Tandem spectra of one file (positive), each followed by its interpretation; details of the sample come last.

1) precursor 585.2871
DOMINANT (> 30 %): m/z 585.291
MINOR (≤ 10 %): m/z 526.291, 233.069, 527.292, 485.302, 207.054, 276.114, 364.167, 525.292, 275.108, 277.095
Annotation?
No annotation. Elutes at 3.0 min.

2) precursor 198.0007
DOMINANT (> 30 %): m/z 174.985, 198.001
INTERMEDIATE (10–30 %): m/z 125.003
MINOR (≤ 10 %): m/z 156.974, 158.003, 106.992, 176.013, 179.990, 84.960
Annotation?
Not annotated. Elutes at 3.0 min.

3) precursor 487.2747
DOMINANT (> 30 %): m/z 73.029 [C3H5O2+], 89.060 [C4H9O2+], 133.086
INTERMEDIATE (10–30 %): m/z 87.044 [C4H7O2+]
MINOR (≤ 10 %): m/z 177.112 [C8H17O4+], 428.853, 228.071, 250.084, 117.055 [C5H9O3+], 205.107, 447.346, 272.098, 131.070
Identity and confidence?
C21H43O12+; most likely C21H42O12 as [M+H]+. No structure assigned. Elutes at 3.0 min.
Chance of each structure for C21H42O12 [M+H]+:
- O=C(O)CCOCCOCCOCCOCCOCCOCCOCCOCCOCCO 0.20
- COC(=O)COCCOCCOCCOCCOCCOCCOCCOCCOCCO 0.14
- something else 0.66

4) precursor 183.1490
DOMINANT (> 30 %): m/z 72.081 [C4H10N+], 113.964
INTERMEDIATE (10–30 %): m/z 131.974, 57.070 [C4H9+]
MINOR (≤ 10 %): m/z 156.138 [C9H18NO+ (loss of HCN)], 100.076 [C5H10NO+ (loss of C5H9N)], 159.969, 141.959, 72.937
Which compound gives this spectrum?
C10H19N2O+; most likely C10H18N2O as [M+H]+. No structure assigned. Elutes at 3.2 min.

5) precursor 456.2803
DOMINANT (> 30 %): m/z 201.112 [C10H17O4+]
INTERMEDIATE (10–30 %): m/z 89.060 [C4H9O2+], 245.138 [C12H21O5+], 133.086
MINOR (≤ 10 %): m/z 289.164, 421.243 [C20H37O9+ (loss of H2O + NH3)], 87.044 [C4H7O2+], 83.086 [C6H11+], 73.029 [C3H5O2+], 183.101 [C10H15O3+], 202.115, 333.190, 111.080
Identity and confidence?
C20H42NO10+; most likely C20H38O10 as [M+NH4]+. No structure assigned. Elutes at 3.6 min.
Chance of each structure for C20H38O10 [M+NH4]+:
- O=C(O)CCCCCCC(=O)OCCOCCOCCOCCOCCOCCO (in silico) 0.18
- something else 0.82

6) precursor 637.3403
DOMINANT (> 30 %): m/z 637.341 [C28H54NaO14+ precursor], 89.060 [C4H9O2+]
INTERMEDIATE (10–30 %): m/z 133.086, 87.044 [C4H7O2+]
MINOR (≤ 10 %): m/z 73.029 [C3H5O2+], 177.112 [C8H17O4+], 166.091, 463.251 [C20H40NaO10+], 103.039 [C4H7O3+], 79.054 [C6H7+], 73.065 [C4H9O+], 90.063, 81.034, 67.055
Annotation?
C28H54NaO14+; most likely C28H54O14 as [M+Na]+. No structure assigned. This ion alone may not settle the call. Elutes at 3.9 min.

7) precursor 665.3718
DOMINANT (> 30 %): m/z 665.372 [C30H58NaO14+ precursor], 89.060 [C4H9O2+], 133.086
INTERMEDIATE (10–30 %): m/z 87.044 [C4H7O2+], 73.029 [C3H5O2+], 177.112 [C8H17O4+]
MINOR (≤ 10 %): m/z 73.065 [C4H9O+], 166.090, 188.103, 144.077, 67.016 [C2H4NaO+], 210.115, 117.091 [C6H13O2+], 283.174
Identity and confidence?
C30H58NaO14+; most likely C30H58O14 as [M+Na]+. No structure assigned. This ion alone may not settle the call. Elutes at 4.4 min.

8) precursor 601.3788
DOMINANT (> 30 %): m/z 143.107 [C8H15O2+], 89.060 [C4H9O2+]
INTERMEDIATE (10–30 %): m/z 133.086, 213.149 [C12H21O3+]
MINOR (≤ 10 %): m/z 87.044 [C4H7O2+], 73.029 [C3H5O2+], 177.112 [C8H17O4+], 71.086, 144.110
What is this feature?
Ion formula probably C28H57O13+. Elutes at 4.6 min.

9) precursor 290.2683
DOMINANT (> 30 %): m/z 290.268 [C16H36NO3+ precursor], 228.232 [C14H30NO+ (loss of C2H6O2)]
INTERMEDIATE (10–30 %): m/z 88.076 [C4H10NO+]
MINOR (≤ 10 %): m/z 102.091 [C5H12NO+], 153.127 [C10H17O+], 166.086, 70.065 [C4H8N+], 135.117 [C10H15+], 229.235, 272.258 [C16H34NO2+ (loss of H2O)], 71.049 [C4H7O+], 95.085 [C7H11+], 213.148, 57.070 [C4H9+]
Identity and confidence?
The ion is C16H36NO3+. Likely class: Organonitrogen compounds. Elutes at 4.6 min.

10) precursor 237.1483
DOMINANT (> 30 %): m/z 177.127 [C12H17O+ (loss of C2H4O2)]
INTERMEDIATE (10–30 %): m/z 135.117 [C10H15+], 93.070 [C7H9+], 159.117 [C12H15+ (loss of C2H6O3)], 107.085 [C8H11+], 131.085 [C10H11+], 119.085 [C9H11+], 237.147 [C14H21O3+ precursor], 135.080 [C9H11O+]
MINOR (≤ 10 %): m/z 105.070 [C8H9+], 121.065 [C8H9O+], 133.101, 117.070 [C9H9+], 91.054 [C7H7+]
Which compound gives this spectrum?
The ion is C14H21O3+. Elutes at 4.8 min.

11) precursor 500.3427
DOMINANT (> 30 %): m/z 157.122 [C9H17O2+], 89.060 [C4H9O2+]
INTERMEDIATE (10–30 %): m/z 135.091, 133.086, 226.188, 225.185 [C14H25O2+]
MINOR (≤ 10 %): m/z 143.107 [C8H15O2+], 87.044 [C4H7O2+], 337.163, 59.050 [C3H7O+], 73.029 [C3H5O2+], 95.085 [C7H11+], 93.070 [C7H9+], 158.125
Identity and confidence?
C23H50NO10+; most likely C23H46O10 as [M+NH4]+. No structure assigned. Elutes at 4.8 min.
Chance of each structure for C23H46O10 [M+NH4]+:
- CCCCCCC(=O)OCCOCCOCCOCCOCCOCCOCCOCCO 0.43
- something else 0.57

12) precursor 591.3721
DOMINANT (> 30 %): m/z 591.374 [C28H56NaO11+ precursor], 89.060 [C4H9O2+]
INTERMEDIATE (10–30 %): m/z 133.086, 87.044 [C4H7O2+]
MINOR (≤ 10 %): m/z 73.029 [C3H5O2+], 177.113 [C8H17O4+], 343.165, 171.138 [C10H19O2+], 81.070 [C6H9+], 93.070 [C7H9+], 183.138 [C11H19O2+], 95.086 [C7H11+], 121.101 [C9H13+], 281.248 [C18H33O2+]
Best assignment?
C28H56NaO11+; most likely C28H56O11 as [M+Na]+. No structure assigned. This ion alone may not settle the call. Elutes at 4.9 min.

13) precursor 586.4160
DOMINANT (> 30 %): m/z 225.185 [C14H25O2+]
INTERMEDIATE (10–30 %): m/z 89.060 [C4H9O2+], 243.195 [C14H27O3+], 133.086
MINOR (≤ 10 %): m/z 226.188, 243.159 [C13H23O4+], 87.044 [C4H7O2+], 59.050, 163.148, 177.112, 81.070, 95.085
Which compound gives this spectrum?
C28H60NO11+; most likely C28H56O11 as [M+NH4]+. No structure assigned. Likely class: Fatty Acyls. Elutes at 4.9 min.

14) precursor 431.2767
DOMINANT (> 30 %): m/z 431.277 [C24H40NaO5+ precursor]
INTERMEDIATE (10–30 %): m/z 89.060, 133.086
MINOR (≤ 10 %): m/z 175.112 [C12H15O+], 81.070 [C6H9+], 87.044 [C4H7O2+], 133.101, 177.112, 93.070 [C7H9+], 235.134 [C14H19O3+], 91.054 [C7H7+], 86.097, 107.085 [C8H11+], 79.055 [C6H7+]
Annotation?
C24H40NaO5+; most likely C24H40O5 as [M+Na]+. No structure assigned. Elutes at 4.9 min.

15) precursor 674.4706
DOMINANT (> 30 %): m/z 225.185 [C14H25O2+]
INTERMEDIATE (10–30 %): m/z 89.060 [C4H9O2+], 133.086, 243.195 [C14H27O3+]
MINOR (≤ 10 %): m/z 226.188, 243.159 [C13H23O4+], 87.044 [C4H7O2+], 177.112 [C8H17O4+], 163.148, 81.070, 95.085
What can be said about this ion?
C32H68NO13+; most likely C32H64O13 as [M+NH4]+. No structure assigned. Likely class: Fatty Acyls. Elutes at 5.0 min.
Chance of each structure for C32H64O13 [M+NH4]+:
- O=C(CCCCCCCCCCCO)OCCOCCOCCOCCOCCOCCOCCOCCOCCOCCO (in silico) 0.12
- O=C(O)CCCCCCCCCCCOCCOCCOCCOCCOCCOCCOCCOCCOCCOCCO (in silico) 0.03
- something else 0.85

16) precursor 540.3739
DOMINANT (> 30 %): m/z 241.180 [C14H25O3+]
INTERMEDIATE (10–30 %): m/z 89.060 [C4H9O2+], 142.939
MINOR (≤ 10 %): m/z 133.086, 242.183, 85.065 [C5H9O+], 95.085 [C7H11+], 481.242, 81.070 [C6H9+], 159.117, 59.050, 87.044
Which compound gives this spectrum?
C26H54NO10+; most likely C26H50O10 as [M+NH4]+. No structure assigned. Elutes at 5.0 min.

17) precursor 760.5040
DOMINANT (> 30 %): m/z 241.180 [C14H25O3+]
INTERMEDIATE (10–30 %): m/z 89.060 [C4H9O2+], 133.086
MINOR (≤ 10 %): m/z 242.183, 87.044 [C4H7O2+], 71.049 [C4H7O+], 95.085 [C7H11+], 177.112
Which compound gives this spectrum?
C36H74NO15+; most likely C36H70O15 as [M+NH4]+. No structure assigned. Elutes at 5.1 min.

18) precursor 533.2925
DOMINANT (> 30 %): m/z 533.293 [C24H46NaO11+ precursor]
INTERMEDIATE (10–30 %): m/z 475.288 [C22H44NaO9+ (loss of C2H2O2)]
MINOR (≤ 10 %): m/z 363.163 [C14H28NaO9+], 407.189 [C16H32NaO10+], 143.034 [C6H7O4+], 89.060 [C4H9O2+], 225.007, 275.110 [C10H20NaO7+], 145.050 [C6H9O4+], 231.084 [C8H16NaO6+], 305.156, 389.178 [C16H30NaO9+], 171.138 [C10H19O2+], 476.290
Annotation?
C24H46NaO11+; most likely C24H46O11 as [M+Na]+. No structure assigned. Elutes at 5.2 min.
Chance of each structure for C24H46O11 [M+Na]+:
- CCCCCCCC(=O)OCCOCCOCCOCCOCCOCCOCCOCC(=O)O 0.42
- CCCCC(CC)C(=O)OCCOCCOCCOCCOCCOCCOCCOCC(=O)O 0.28
- something else 0.30

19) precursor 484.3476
DOMINANT (> 30 %): m/z 185.154 [C11H21O2+], 162.113 [C7H16NO3+]
INTERMEDIATE (10–30 %): m/z 89.060 [C4H9O2+], 423.234, 424.237
MINOR (≤ 10 %): m/z 95.085 [C7H11+], 81.070 [C6H9+], 171.138 [C10H19O2+], 133.086, 119.086 [C9H11+], 363.215, 186.157, 133.101, 73.065 [C4H9O+]
Best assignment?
The ion is C23H50NO9+. Likely class: Fatty Acyls. Elutes at 5.6 min.

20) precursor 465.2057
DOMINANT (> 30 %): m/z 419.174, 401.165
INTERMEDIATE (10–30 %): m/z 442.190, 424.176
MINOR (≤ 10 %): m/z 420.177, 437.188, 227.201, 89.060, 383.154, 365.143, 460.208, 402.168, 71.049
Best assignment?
Unknown. Elutes at 5.6 min.

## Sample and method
Sample origin: Homo sapiens
Acquired on: Q Exactive
Study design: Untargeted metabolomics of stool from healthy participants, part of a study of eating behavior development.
Extract: ethanol-water (9:1)
Material: stool
Clinical group: healthy
Method: C18 RP-UHPLC, Q Exactive, positive mode
Study: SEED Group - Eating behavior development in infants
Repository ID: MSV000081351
